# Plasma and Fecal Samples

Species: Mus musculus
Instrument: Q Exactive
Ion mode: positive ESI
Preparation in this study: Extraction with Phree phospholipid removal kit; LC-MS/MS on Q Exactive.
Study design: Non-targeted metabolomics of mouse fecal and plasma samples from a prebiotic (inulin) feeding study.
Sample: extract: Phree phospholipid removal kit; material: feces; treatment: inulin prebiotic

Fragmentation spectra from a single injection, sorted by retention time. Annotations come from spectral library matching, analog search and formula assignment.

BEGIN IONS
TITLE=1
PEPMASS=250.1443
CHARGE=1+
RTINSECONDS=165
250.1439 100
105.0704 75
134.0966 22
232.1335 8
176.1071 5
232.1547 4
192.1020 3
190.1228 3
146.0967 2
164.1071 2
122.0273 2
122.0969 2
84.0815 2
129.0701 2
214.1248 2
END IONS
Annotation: Best ion formula, uncertain: C14H20NO3+. May be an in-source fragment. Estimated probability 0.50.
Annotated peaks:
105.0704 = C8H9+ loss of C6H11NO3
134.0966 = C9H12N+ loss of C5H8O3
176.1071 = C11H14NO+ loss of C3H6O2
192.1020 = C11H14NO2+ loss of C3H6O
232.1335 = C14H18NO2+ loss of H2O
250.1439 = C14H20NO3+ (precursor)

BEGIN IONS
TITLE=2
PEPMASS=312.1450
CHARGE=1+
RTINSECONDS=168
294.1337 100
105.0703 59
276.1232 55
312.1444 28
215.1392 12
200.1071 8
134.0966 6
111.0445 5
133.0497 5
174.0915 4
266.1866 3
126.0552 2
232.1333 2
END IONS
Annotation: C15H22NO6+; most likely C15H21NO6 as [M+H]+. No structure assigned. Estimated probability 0.86.
Annotated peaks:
105.0703 = C8H9+
111.0445 = C6H7O2+
133.0497 = C5H9O4+ loss of C10H13NO2
134.0966 = C9H12N+ loss of C6H10O6
200.1071 = C13H14NO+ loss of C2H8O5
276.1232 = C15H18NO4+ loss of 2 H2O
294.1337 = C15H20NO5+ loss of H2O
312.1444 = C15H22NO6+ (precursor)

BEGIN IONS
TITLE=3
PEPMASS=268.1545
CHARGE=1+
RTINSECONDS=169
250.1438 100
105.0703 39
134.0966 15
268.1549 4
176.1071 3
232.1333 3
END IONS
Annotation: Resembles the [M+H]+ spectrum of a known compound (OCC(O)C(O)C(O)C(CO)NCCc1ccccc1, m/z 286.1649); the precursor differs by -H2O. Ion formula C14H22NO4+. Reads as water lost: an anhydro form, or an in-source dehydration ion of the same compound.
Annotated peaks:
105.0703 = C8H9+ loss of C6H13NO4
134.0966 = C9H12N+ loss of C5H10O4
176.1071 = C11H14NO+ loss of C3H8O3
232.1333 = C14H18NO2+ loss of 2 H2O
250.1438 = C14H20NO3+ loss of H2O
268.1549 = C14H22NO4+ (precursor)

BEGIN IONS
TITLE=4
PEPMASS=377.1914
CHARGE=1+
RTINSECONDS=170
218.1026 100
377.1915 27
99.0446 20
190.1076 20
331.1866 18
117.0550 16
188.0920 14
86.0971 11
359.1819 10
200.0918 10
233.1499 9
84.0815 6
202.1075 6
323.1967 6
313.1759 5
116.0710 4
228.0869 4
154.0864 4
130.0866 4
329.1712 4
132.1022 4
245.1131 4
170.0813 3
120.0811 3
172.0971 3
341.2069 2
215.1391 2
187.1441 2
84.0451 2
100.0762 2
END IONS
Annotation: C16H29N2O8+; most likely C16H28N2O8 as [M+H]+. No structure assigned. Likely class: Carboxylic acids and derivatives. Estimated probability 0.97.
Annotated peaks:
84.0815 = C5H10N+
86.0971 = C5H12N+
99.0446 = C5H7O2+
116.0710 = C5H10NO2+
117.0550 = C5H9O3+
188.0920 = C8H14NO4+ loss of C8H15NO4
190.1076 = C8H16NO4+ loss of C8H13NO4
200.0918 = C9H14NO4+ loss of C7H15NO4
202.1075 = C9H16NO4+ loss of C7H13NO4
218.1026 = C9H16NO5+ loss of C7H13NO3
228.0869 = C10H14NO5+ loss of C6H15NO3
233.1499 = C10H21N2O4+ loss of C6H8O4
313.1759 = C15H25N2O5+ loss of CH2O2 + H2O
331.1866 = C15H27N2O6+ loss of CH2O2
359.1819 = C16H27N2O7+ loss of H2O
377.1915 = C16H29N2O8+ (precursor)

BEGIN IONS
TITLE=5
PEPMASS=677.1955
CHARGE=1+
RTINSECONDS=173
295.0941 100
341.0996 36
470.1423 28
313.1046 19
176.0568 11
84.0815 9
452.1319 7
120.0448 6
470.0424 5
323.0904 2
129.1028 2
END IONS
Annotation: No annotation.

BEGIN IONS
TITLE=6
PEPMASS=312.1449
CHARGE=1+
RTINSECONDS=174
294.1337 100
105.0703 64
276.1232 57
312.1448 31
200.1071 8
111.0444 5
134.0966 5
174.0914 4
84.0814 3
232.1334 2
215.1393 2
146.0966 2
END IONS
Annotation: C15H22NO6+; most likely C15H21NO6 as [M+H]+. No structure assigned. Estimated probability 0.86.
Annotated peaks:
105.0703 = C8H9+
111.0444 = C6H7O2+
134.0966 = C9H12N+ loss of C6H10O6
200.1071 = C13H14NO+ loss of C2H8O5
276.1232 = C15H18NO4+ loss of 2 H2O
294.1337 = C15H20NO5+ loss of H2O
312.1448 = C15H22NO6+ (precursor)

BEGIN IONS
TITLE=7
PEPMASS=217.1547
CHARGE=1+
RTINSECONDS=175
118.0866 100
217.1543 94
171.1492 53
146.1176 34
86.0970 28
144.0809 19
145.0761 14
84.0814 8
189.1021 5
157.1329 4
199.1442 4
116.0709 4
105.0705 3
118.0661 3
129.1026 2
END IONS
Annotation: C10H21N2O3+; most likely C10H20N2O3 as [M+H]+. No structure assigned. Estimated probability 0.97.
Annotated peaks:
84.0814 = C5H10N+ loss of C5H11NO3
86.0970 = C5H12N+ loss of C5H9NO3
118.0866 = C5H12NO2+ loss of C5H9NO
146.1176 = C7H16NO2+ loss of C3H5NO
157.1329 = C8H17N2O+ loss of C2H4O2
171.1492 = C9H19N2O+ loss of CH2O2
199.1442 = C10H19N2O2+ loss of H2O
217.1543 = C10H21N2O3+ (precursor)

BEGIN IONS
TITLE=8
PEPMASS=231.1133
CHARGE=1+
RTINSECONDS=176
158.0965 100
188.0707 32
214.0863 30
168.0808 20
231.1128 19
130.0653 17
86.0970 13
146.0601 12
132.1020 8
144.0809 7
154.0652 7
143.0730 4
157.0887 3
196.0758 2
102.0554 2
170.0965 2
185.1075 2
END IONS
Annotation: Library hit: Tetrahydroharman-3-carboxylic acid; C13H14N2O2; [M+H]+; CC1NC(C(=O)O)Cc2c1[nH]c1ccccc21. Compound class: Alkaloids and derivatives > Harmala alkaloids.
Annotated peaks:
102.0554 = C4H8NO2+ loss of C9H7N
130.0653 = C9H8N+ indolylmethyl (quinolinium)
144.0809 = C10H10N+ loss of C3H5NO2
146.0601 = C9H8NO+ loss of C4H7NO
154.0652 = C11H8N+ loss of C2H7NO2
158.0965 = C11H12N+ loss of C2H3NO2
168.0808 = C12H10N+ loss of CH5NO2
170.0965 = C12H12N+ loss of CH3NO2
185.1075 = C12H13N2+ loss of CH2O2
188.0707 = C11H10NO2+ loss of C2H5N
196.0758 = C13H10NO+ loss of H2O + NH3
214.0863 = C13H12NO2+ loss of NH3
231.1128 = C13H15N2O2+ (precursor)

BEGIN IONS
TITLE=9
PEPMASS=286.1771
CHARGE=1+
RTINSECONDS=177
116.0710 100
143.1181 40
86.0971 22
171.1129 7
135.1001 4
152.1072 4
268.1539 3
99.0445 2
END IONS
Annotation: C13H24N3O4+; most likely C13H23N3O4 as [M+H]+. No structure assigned. Likely class: Carboxylic acids and derivatives. Estimated probability 0.97.
Annotated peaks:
86.0971 = C5H12N+
116.0710 = C5H10NO2+ loss of C8H14N2O2
143.1181 = C7H15N2O+ loss of C6H9NO3
171.1129 = C8H15N2O2+ loss of C5H9NO2
Structure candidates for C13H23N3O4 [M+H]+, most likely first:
0.14 Gly-Leu-Pro, CC(C)CC(NC(=O)CN)C(=O)N1CCCC1C(=O)O
0.09 Ala-Val-Pro, CC(N)C(=O)NC(C(=O)N1CCCC1C(=O)O)C(C)C
0.06 Gly-Ile-Pro, CCC(C)C(NC(=O)CN)C(=O)N1CCCC1C(=O)O
0.06 CC(C)CC(N)C(=O)NCC(=O)N1CCCC1C(=O)O
0.03 Val-Ala-Pro, CC(NC(=O)C(N)C(C)C)C(=O)N1CCCC1C(=O)O
0.62 not listed

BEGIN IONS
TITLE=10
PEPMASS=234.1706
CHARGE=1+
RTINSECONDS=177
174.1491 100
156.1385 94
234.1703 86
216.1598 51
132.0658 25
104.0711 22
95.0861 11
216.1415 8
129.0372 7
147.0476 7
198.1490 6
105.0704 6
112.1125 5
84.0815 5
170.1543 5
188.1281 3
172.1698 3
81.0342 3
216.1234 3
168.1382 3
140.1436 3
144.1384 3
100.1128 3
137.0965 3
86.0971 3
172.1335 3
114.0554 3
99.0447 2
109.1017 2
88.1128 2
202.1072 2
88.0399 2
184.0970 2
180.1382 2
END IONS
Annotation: C11H24NO4+; most likely C11H23NO4 as [M+H]+. No structure assigned. Estimated probability 0.95.
Annotated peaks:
84.0815 = C5H10N+ loss of C6H14O4
95.0861 = C7H11+ loss of C4H13NO4
104.0711 = C4H10NO2+ loss of C7H14O2
105.0704 = C8H9+ loss of C3H15NO4
112.1125 = C7H14N+ loss of C4H10O4
132.0658 = C5H10NO3+ loss of C6H14O
156.1385 = C9H18NO+ loss of C2H6O3
170.1543 = C10H20NO+ loss of CH2O2 + H2O
174.1491 = C9H20NO2+ loss of C2H4O2
198.1490 = C11H20NO2+ loss of 2 H2O
216.1598 = C11H22NO3+ loss of H2O
234.1703 = C11H24NO4+ (precursor)
Structure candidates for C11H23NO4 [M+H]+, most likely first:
0.10 CCCCCC(O)C(CC(=O)O)NCCO (in silico)
0.90 not listed

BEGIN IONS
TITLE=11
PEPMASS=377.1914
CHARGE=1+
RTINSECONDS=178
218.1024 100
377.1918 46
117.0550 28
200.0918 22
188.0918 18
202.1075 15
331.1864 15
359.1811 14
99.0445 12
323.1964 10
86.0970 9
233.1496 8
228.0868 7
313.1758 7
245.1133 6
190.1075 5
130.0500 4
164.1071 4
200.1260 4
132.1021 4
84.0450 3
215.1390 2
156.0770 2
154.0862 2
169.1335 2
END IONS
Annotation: C16H29N2O8+; most likely C16H28N2O8 as [M+H]+. No structure assigned. Likely class: Carboxylic acids and derivatives. Estimated probability 0.97.
Annotated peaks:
86.0970 = C5H12N+
99.0445 = C5H7O2+
117.0550 = C5H9O3+
188.0918 = C8H14NO4+ loss of C8H15NO4
190.1075 = C8H16NO4+ loss of C8H13NO4
200.0918 = C9H14NO4+ loss of C7H15NO4
202.1075 = C9H16NO4+ loss of C7H13NO4
218.1024 = C9H16NO5+ loss of C7H13NO3
228.0868 = C10H14NO5+ loss of C6H15NO3
233.1496 = C10H21N2O4+ loss of C6H8O4
245.1133 = C10H17N2O5+ loss of C6H12O3
313.1758 = C15H25N2O5+ loss of CH2O2 + H2O
331.1864 = C15H27N2O6+ loss of CH2O2
359.1811 = C16H27N2O7+ loss of H2O
377.1918 = C16H29N2O8+ (precursor)

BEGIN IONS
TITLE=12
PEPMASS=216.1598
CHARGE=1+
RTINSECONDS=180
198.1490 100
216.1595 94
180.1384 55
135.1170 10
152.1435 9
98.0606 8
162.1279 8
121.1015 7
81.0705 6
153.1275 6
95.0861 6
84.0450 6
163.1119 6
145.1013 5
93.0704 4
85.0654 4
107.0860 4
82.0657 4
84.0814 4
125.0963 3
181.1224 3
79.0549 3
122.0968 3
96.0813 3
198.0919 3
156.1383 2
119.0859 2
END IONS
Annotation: The ion is C11H22NO3+. Estimated probability 1.00.
Annotated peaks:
81.0705 = C6H9+ loss of C5H13NO3
84.0450 = C4H6NO+ loss of C7H16O2
85.0654 = C5H9O+ loss of C6H13NO2
93.0704 = C7H9+ loss of C4H13NO3
95.0861 = C7H11+ loss of C4H11NO3
98.0606 = C5H8NO+ loss of C6H14O2
107.0860 = C8H11+ loss of C3H11NO3
121.1015 = C9H13+ loss of C2H9NO3
135.1170 = C10H15+ loss of CH7NO3
145.1013 = C11H13+ loss of H9NO3
152.1435 = C10H18N+ loss of CH2O2 + H2O
153.1275 = C10H17O+ loss of CH5NO2
162.1279 = C11H16N+ loss of 3 H2O
163.1119 = C11H15O+ loss of 2 H2O + NH3
180.1384 = C11H18NO+ loss of 2 H2O
198.1490 = C11H20NO2+ loss of H2O
216.1595 = C11H22NO3+ (precursor)

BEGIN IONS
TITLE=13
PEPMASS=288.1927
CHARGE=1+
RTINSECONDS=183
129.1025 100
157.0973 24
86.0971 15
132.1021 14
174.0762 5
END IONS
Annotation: C13H26N3O4+; most likely C13H25N3O4 as [M+H]+. No structure assigned. Likely class: Carboxylic acids and derivatives. Estimated probability 0.98.
Annotated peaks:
86.0971 = C5H12N+
129.1025 = C6H13N2O+ loss of C7H13NO3
132.1021 = C6H14NO2+ loss of C7H12N2O2
157.0973 = C7H13N2O2+ loss of C6H13NO2
174.0762 = C7H12NO4+ loss of C6H14N2
Structure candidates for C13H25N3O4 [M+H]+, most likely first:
0.32 Gly-Val-Leu, CC(C)CC(NC(=O)C(NC(=O)CN)C(C)C)C(=O)O
0.07 Gly-Val-Ile, CCC(C)C(NC(=O)C(NC(=O)CN)C(C)C)C(=O)O
0.61 not listed

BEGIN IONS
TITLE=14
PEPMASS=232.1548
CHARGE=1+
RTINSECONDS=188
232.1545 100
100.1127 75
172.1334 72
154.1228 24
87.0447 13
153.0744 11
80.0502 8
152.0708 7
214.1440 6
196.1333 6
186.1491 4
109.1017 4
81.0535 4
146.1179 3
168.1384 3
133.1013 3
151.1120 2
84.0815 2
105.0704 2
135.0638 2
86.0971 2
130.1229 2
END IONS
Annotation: The ion is C11H22NO4+. Likely class: Carboxylic acids and derivatives. Estimated probability 0.99.
Annotated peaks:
80.0502 = C5H6N+ loss of C6H16O4
87.0447 = C4H7O2+ loss of C7H15NO2
100.1127 = C6H14N+ loss of C5H8O4
109.1017 = C8H13+ loss of C3H9NO4
133.1013 = C10H13+ loss of CH9NO4
146.1179 = C7H16NO2+ loss of C4H6O2
152.0708 = C8H10NO2+ loss of C3H12O2
154.1228 = C9H16NO+ loss of C2H6O3
168.1384 = C10H18NO+ loss of CH2O2 + H2O
172.1334 = C9H18NO2+ loss of C2H4O2
186.1491 = C10H20NO2+ loss of CH2O2
196.1333 = C11H18NO2+ loss of 2 H2O
214.1440 = C11H20NO3+ loss of H2O
232.1545 = C11H22NO4+ (precursor)

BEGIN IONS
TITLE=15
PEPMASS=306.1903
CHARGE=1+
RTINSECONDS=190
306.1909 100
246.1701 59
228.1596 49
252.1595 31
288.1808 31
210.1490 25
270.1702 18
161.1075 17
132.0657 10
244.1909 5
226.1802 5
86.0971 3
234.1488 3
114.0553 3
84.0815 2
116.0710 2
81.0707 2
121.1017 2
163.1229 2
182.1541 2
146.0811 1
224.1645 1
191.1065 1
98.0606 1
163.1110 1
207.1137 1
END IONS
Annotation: C14H28NO6+; most likely C14H27NO6 as [M+H]+. No structure assigned. Estimated probability 0.96.
Annotated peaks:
84.0815 = C5H10N+
86.0971 = C5H12N+
114.0553 = C5H8NO2+ loss of C9H20O4
132.0657 = C5H10NO3+ loss of C9H18O3
210.1490 = C12H20NO2+ loss of C2H8O4
226.1802 = C13H24NO2+ loss of CH4O4
228.1596 = C12H22NO3+ loss of C2H6O3
234.1488 = C14H20NO2+ loss of H8O4
244.1909 = C13H26NO3+ loss of CH2O3
246.1701 = C12H24NO4+ loss of C2H4O2
252.1595 = C14H22NO3+ loss of 3 H2O
270.1702 = C14H24NO4+ loss of 2 H2O
288.1808 = C14H26NO5+ loss of H2O
306.1909 = C14H28NO6+ (precursor)

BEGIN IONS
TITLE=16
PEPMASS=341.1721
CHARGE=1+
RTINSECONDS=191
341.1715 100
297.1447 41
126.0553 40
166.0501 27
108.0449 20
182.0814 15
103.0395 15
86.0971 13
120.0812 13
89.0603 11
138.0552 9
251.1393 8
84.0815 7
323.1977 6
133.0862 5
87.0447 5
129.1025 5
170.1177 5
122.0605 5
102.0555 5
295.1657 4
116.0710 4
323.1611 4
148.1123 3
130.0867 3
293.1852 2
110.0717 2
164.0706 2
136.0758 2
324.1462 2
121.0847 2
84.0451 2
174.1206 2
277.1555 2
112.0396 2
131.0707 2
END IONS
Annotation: The ion is C16H25N2O6+. Estimated probability 0.96.
Annotated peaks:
84.0451 = C4H6NO+
84.0815 = C5H10N+
86.0971 = C5H12N+
87.0447 = C4H7O2+
89.0603 = C4H9O2+
102.0555 = C4H8NO2+
103.0395 = C4H7O3+
108.0449 = C6H6NO+
116.0710 = C5H10NO2+
120.0812 = C8H10N+
122.0605 = C7H8NO+
126.0553 = C6H8NO2+
129.1025 = C6H13N2O+
130.0867 = C6H12NO2+
133.0862 = C6H13O3+
136.0758 = C8H10NO+
138.0552 = C7H8NO2+
148.1123 = C10H14N+ loss of C6H11NO6
164.0706 = C9H10NO2+ loss of C7H15NO4
166.0501 = C8H8NO3+ loss of C8H17NO3
170.1177 = C9H16NO2+ loss of C7H9NO4
182.0814 = C9H12NO3+ loss of C7H13NO3
251.1393 = C13H19N2O3+ loss of C3H6O3
277.1555 = C15H21N2O3+ loss of CH2O2 + H2O
295.1657 = C15H23N2O4+ loss of CH2O2
297.1447 = C14H21N2O5+ loss of C2H4O
323.1611 = C16H23N2O5+ loss of H2O
324.1462 = C16H22NO6+ loss of NH3
341.1715 = C16H25N2O6+ (precursor)

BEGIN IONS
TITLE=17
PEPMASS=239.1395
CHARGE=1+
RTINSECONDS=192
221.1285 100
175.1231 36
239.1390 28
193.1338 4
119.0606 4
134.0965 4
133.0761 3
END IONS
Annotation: C12H19N2O3+; most likely C12H18N2O3 as [M+H]+. No structure assigned. Estimated probability 0.83.
Annotated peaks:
175.1231 = C11H15N2+ loss of CH2O2 + H2O
193.1338 = C11H17N2O+ loss of CH2O2
221.1285 = C12H17N2O2+ loss of H2O
239.1390 = C12H19N2O3+ (precursor)

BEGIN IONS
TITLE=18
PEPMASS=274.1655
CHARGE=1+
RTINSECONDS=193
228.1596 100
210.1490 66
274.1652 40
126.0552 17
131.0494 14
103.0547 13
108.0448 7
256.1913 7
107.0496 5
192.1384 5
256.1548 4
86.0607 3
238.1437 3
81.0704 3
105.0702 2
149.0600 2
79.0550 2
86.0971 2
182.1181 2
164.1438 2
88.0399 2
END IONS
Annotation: C13H24NO5+; most likely C13H23NO5 as [M+H]+. No structure assigned. Likely class: Carboxylic acids and derivatives. Estimated probability 0.96.
Annotated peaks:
103.0547 = C8H7+ loss of C5H17NO5
107.0496 = C7H7O+ loss of C6H17NO4
108.0448 = C6H6NO+ loss of C7H18O4
126.0552 = C6H8NO2+ loss of C7H16O3
131.0494 = C9H7O+ loss of C4H17NO4
192.1384 = C12H18NO+ loss of CH6O4
210.1490 = C12H20NO2+ loss of CH2O2 + H2O
228.1596 = C12H22NO3+ loss of CH2O2
256.1548 = C13H22NO4+ loss of H2O
274.1652 = C13H24NO5+ (precursor)
